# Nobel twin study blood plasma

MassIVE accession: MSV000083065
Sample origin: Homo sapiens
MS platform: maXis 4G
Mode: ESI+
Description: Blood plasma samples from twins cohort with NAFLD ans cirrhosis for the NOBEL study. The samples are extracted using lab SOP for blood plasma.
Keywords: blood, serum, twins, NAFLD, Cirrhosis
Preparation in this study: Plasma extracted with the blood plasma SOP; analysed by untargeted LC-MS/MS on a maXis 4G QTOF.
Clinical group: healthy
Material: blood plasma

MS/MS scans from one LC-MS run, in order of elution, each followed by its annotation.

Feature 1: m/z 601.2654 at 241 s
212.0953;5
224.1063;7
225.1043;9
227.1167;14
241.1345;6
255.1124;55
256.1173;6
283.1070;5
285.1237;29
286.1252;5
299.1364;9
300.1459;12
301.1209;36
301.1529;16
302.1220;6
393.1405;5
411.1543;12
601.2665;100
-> Likely formula C33H36N4O7 ([M+H]+, ion C33H37N4O7+). Class: Tetrapyrroles and derivatives. Estimated probability 0.95.
Annotated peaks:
601.2665 = precursor
411.1543 = C22H23N2O6+ (loss of C11H14N2O)
393.1405 = C17H21N4O7+
301.1529 = C14H23NO6+•
301.1209 = C19H15N3O+•
285.1237 = C16H17N2O3+
255.1124 = C15H15N2O2+
241.1345 = C15H17N2O+

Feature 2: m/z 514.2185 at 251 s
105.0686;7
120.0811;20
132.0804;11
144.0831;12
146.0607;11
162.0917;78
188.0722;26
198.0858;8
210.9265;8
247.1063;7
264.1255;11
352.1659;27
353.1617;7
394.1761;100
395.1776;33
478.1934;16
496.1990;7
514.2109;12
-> The ion is C26H32N3O8+. Estimated probability 0.92.
Annotated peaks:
394.1761 = C22H24N3O4+ (loss of C4H8O4)
352.1659 = C20H22N3O3+ (loss of C6H10O5)
264.1255 = C17H16N2O+•
162.0917 = C10H12NO+
146.0607 = C9H8NO+
132.0804 = C9H10N+
120.0811 = C8H10N+

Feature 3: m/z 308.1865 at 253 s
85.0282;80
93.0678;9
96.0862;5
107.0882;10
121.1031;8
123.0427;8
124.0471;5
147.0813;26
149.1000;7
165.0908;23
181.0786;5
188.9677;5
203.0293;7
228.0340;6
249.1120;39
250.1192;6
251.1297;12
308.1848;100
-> The ion is C17H26NO4+. Estimated probability 0.92.
Annotated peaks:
308.1848 = precursor
249.1120 = C14H17O4+ (loss of C3H9N)
165.0908 = C10H13O2+ (loss of C7H13NO2)
147.0813 = C10H11O+ (loss of C7H15NO3)
85.0282 = C4H5O2+

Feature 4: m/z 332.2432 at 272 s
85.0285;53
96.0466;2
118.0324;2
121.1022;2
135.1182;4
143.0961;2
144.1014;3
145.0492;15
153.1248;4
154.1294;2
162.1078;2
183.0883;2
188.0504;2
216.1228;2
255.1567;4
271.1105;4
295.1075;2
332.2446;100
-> acylcarnitine; CAR 10:0;O; C17H33NO5; [M+H]+.
Annotated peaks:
332.2446 = precursor
216.1228 = C10H18NO4+ (loss of C7H16O)
145.0492 = C6H9O4+ (loss of C11H25NO)
144.1014 = C7H14NO2+ (loss of C10H20O3)
121.1022 = C9H13+
85.0285 = C4H5O2+

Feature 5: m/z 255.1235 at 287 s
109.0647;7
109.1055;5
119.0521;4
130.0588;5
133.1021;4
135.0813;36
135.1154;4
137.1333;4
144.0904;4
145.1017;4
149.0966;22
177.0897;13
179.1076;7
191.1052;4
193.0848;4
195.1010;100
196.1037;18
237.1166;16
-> Likely formula C13H18O5 ([M+H]+, ion C13H19O5+). Estimated probability 0.91.
Structure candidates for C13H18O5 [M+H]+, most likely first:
3,4-dimethyl-5-carboxyethyl-2-furanbutanoic acid, Cc1c(CCCC(=O)O)oc(CCC(=O)O)c1C, p=0.33
4-methyl-5-carboxyethyl-2-furanpentanoic acid, Cc1cc(CCCCC(=O)O)oc1CCC(=O)O, p=0.11
other, p=0.56
Annotated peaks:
195.1010 = C11H15O3+ (loss of C2H4O2)
179.1076 = C11H15O2+ (loss of C2H4O3)
149.0966 = C10H13O+ (loss of C3H6O4)
145.1017 = C11H13+ (loss of C2H6O5)
137.1333 = C10H17+ (loss of C3H2O5)
135.0813 = C9H11O+ (loss of C4H8O4)
133.1021 = C10H13+ (loss of C3H6O5)
109.0647 = C7H9O+ (loss of C6H10O4)

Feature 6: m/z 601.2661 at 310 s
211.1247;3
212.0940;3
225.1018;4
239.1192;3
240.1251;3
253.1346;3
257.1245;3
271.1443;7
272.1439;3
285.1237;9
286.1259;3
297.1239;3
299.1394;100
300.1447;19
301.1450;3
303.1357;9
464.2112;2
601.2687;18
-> The ion is C33H37N4O7+. Class: Tetrapyrroles and derivatives. Estimated probability 0.95.
Annotated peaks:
299.1394 = C17H19N2O3+
285.1237 = C16H17N2O3+
271.1443 = C16H19N2O2+

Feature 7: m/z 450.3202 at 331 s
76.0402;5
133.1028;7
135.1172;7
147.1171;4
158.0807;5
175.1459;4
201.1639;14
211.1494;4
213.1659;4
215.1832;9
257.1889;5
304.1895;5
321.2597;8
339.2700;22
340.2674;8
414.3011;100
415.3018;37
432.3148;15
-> Glycoursodeoxycholic acid, CC(CCC(=O)NCC(=O)O)C1CCC2C3C(O)CC4CC(O)CCC4(C)C3CCC12C or a close isomer (C26H43NO5, [M+H]+). Class: Steroids and steroid derivatives. Estimated probability 0.96.
Annotated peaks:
414.3011 = C26H40NO3+ (loss of 2 H2O)
339.2700 = C24H35O+ (loss of C2H9NO4)
211.1494 = C16H19+
201.1639 = C15H21+
158.0807 = C7H12NO3+
135.1172 = C10H15+
76.0402 = C2H6NO2+

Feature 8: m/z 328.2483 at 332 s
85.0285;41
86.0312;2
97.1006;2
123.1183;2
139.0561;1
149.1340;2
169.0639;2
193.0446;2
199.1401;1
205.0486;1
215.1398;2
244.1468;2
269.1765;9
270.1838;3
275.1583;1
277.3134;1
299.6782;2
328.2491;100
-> The ion is C18H34NO4+. Estimated probability 0.97.
Annotated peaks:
328.2491 = precursor
97.1006 = C7H13+
85.0285 = C4H5O2+
